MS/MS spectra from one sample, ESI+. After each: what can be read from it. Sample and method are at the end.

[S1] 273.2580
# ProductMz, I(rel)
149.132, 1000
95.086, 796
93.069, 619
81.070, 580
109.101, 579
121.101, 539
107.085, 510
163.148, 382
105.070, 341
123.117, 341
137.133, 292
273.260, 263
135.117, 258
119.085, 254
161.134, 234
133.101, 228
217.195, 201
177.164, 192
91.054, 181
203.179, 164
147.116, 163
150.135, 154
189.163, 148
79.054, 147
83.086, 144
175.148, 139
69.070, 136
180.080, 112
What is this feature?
Composition C20H33+; not identified further. Confidence 1.00. RT 10.7 min.
Peak assignments: m/z 273.260 precursor | m/z 217.195 C16H25+ loss of C4H8 | m/z 203.179 C15H23+ loss of C5H10 | m/z 189.163 C14H21+ loss of C6H12 | m/z 177.164 C13H21+ loss of C7H12 | m/z 175.148 C13H19+ loss of C7H14 | m/z 163.148 C12H19+ | m/z 149.132 C11H17+ | m/z 147.116 C11H15+ | m/z 137.133 C10H17+ | m/z 135.117 C10H15+ | m/z 133.101 C10H13+ | m/z 123.117 C9H15+ | m/z 121.101 C9H13+ | m/z 119.085 C9H11+ | m/z 109.101 C8H13+ | m/z 107.085 C8H11+ | m/z 105.070 C8H9+ | m/z 95.086 C7H11+ | m/z 93.069 C7H9+ | m/z 91.054 C7H7+ | m/z 83.086 C6H11+ | m/z 81.070 C6H9+ | m/z 79.054 C6H7+ | m/z 69.070 C5H9+

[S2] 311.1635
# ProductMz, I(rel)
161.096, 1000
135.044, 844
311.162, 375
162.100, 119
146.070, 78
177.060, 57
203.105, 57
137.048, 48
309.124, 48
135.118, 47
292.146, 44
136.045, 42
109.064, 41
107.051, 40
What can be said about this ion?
Best structure, with high confidence: Avobenzone, COc1ccc(C(=O)CC(=O)c2ccc(C(C)(C)C)cc2)cc1 (C20H22O3, [M+H]+). Likely class: Linear 1,3-diarylpropanoids. Confidence 0.93. RT 10.7 min.
Chance of each structure for C20H22O3 [M+H]+: Avobenzone, COc1ccc(C(=O)CC(=O)c2ccc(C(C)(C)C)cc2)cc1 0.93 | other 0.07
Peak assignments: m/z 311.162 precursor | m/z 161.096 C11H13O+ | m/z 135.044 C8H7O2+ methylenedioxybenzyl or methoxybenzoyl

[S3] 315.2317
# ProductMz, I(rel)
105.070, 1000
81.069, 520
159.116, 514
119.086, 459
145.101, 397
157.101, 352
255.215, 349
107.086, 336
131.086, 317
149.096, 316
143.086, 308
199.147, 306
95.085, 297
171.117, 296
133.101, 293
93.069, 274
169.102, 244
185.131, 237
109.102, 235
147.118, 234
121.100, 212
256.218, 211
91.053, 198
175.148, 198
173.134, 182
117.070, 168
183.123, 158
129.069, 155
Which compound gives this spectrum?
Composition C21H31O2+; not identified further. Confidence 0.99. RT 10.7 min.
Peak assignments: m/z 256.218 C19H28+• | m/z 199.147 C15H19+ | m/z 175.148 C13H19+ | m/z 171.117 C13H15+ | m/z 169.102 C13H13+ | m/z 159.116 C12H15+ | m/z 157.101 C12H13+ | m/z 149.096 C10H13O+ | m/z 145.101 C11H13+ | m/z 143.086 C11H11+ | m/z 133.101 C10H13+ | m/z 131.086 C10H11+ | m/z 129.069 C10H9+ | m/z 119.086 C9H11+ | m/z 117.070 C9H9+ | m/z 109.102 C8H13+ | m/z 107.086 C8H11+ | m/z 105.070 C8H9+ | m/z 95.085 C7H11+ | m/z 91.053 C7H7+ | m/z 81.069 C6H9+

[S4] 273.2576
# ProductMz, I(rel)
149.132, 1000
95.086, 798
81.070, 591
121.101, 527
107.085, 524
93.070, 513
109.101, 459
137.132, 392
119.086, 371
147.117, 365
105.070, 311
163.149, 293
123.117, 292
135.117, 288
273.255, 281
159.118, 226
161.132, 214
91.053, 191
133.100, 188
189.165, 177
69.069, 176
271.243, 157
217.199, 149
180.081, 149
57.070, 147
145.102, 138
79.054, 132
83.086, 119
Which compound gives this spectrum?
Composition C20H33+; not identified further. Confidence 1.00. RT 10.7 min.
Peak assignments: m/z 273.255 precursor | m/z 189.165 C14H21+ loss of C6H12 | m/z 163.149 C12H19+ | m/z 161.132 C12H17+ | m/z 149.132 C11H17+ | m/z 147.117 C11H15+ | m/z 145.102 C11H13+ | m/z 137.132 C10H17+ | m/z 135.117 C10H15+ | m/z 123.117 C9H15+ | m/z 121.101 C9H13+ | m/z 119.086 C9H11+ | m/z 109.101 C8H13+ | m/z 107.085 C8H11+ | m/z 105.070 C8H9+ | m/z 95.086 C7H11+ | m/z 93.070 C7H9+ | m/z 91.053 C7H7+ | m/z 83.086 C6H11+ | m/z 81.070 C6H9+ | m/z 79.054 C6H7+ | m/z 69.069 C5H9+ | m/z 57.070 C4H9+

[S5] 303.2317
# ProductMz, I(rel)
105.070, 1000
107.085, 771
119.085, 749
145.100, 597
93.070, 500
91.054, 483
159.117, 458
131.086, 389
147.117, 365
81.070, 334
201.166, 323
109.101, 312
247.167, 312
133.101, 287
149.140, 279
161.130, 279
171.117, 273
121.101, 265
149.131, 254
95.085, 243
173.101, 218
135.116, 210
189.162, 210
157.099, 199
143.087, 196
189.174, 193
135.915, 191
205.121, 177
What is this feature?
Composition C20H31O2+; not identified further. Confidence 1.00. RT 10.7 min.
Peak assignments: m/z 171.117 C13H15+ | m/z 159.117 C12H15+ | m/z 147.117 C11H15+ | m/z 145.100 C11H13+ | m/z 135.116 C10H15+ | m/z 133.101 C10H13+ | m/z 131.086 C10H11+ | m/z 121.101 C9H13+ | m/z 119.085 C9H11+ | m/z 109.101 C8H13+ | m/z 107.085 C8H11+ | m/z 105.070 C8H9+ | m/z 95.085 C7H11+ | m/z 93.070 C7H9+ | m/z 91.054 C7H7+ | m/z 81.070 C6H9+

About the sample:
Source: Dictyotales
MS platform: UHPLC-ESI-MS qTof
Preparation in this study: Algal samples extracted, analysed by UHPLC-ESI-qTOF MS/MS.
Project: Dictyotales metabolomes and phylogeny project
